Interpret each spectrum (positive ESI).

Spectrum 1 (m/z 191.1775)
93.0702 (9, C7H9+ loss of C7H14), 94.0699 (5), 109.1051 (6), 121.1013 (16, C9H13+ loss of C5H10), 135.1155 (7, C10H15+ loss of C4H8), 136.1228 (2), 149.1328 (9, C11H17+ loss of C3H6), 163.1465 (3), 176.9483 (3), 191.1787 (100, precursor)
Annotation: The ion is C14H23+. May be an in-source fragment. (p = 1.00). It comes off at 394 s.

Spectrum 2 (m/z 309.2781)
97.1010 (51, C7H13+), 123.0826 (18), 125.1302 (20), 149.1315 (22, C11H17+ loss of C9H20O2), 151.1176 (21), 161.1340 (20), 207.1817 (18), 273.2558 (31, C20H33+ loss of 2 H2O), 291.2656 (100, C20H35O+ loss of H2O), 292.2733 (25)
Annotation: The ion is C20H37O2+. (p = 0.99). It comes off at 475 s.

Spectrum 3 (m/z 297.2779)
125.0994 (17), 167.1449 (21), 181.1569 (30, C12H21O+ loss of C7H16O), 195.1739 (23, C13H23O+ loss of C6H14O), 209.1910 (29, C14H25O+ loss of C5H12O), 227.1987 (20, C14H27O2+ loss of C5H10), 261.2577 (54, C19H33+ loss of 2 H2O), 279.2682 (100, C19H35O+ loss of H2O), 280.2644 (19), 297.2775 (31, precursor)
Annotation: The ion is C19H37O2+. (p = 0.99). It comes off at 482 s.

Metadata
Species: Homo sapiens
MS platform: maXis
Preparation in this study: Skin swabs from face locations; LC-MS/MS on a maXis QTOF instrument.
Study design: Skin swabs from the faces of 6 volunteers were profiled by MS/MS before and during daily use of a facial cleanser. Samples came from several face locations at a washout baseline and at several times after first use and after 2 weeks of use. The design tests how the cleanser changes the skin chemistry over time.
This injection: material: facial skin swab; time: day 1, 8 hours after first use; treatment: Colgate facial cleanser
Title: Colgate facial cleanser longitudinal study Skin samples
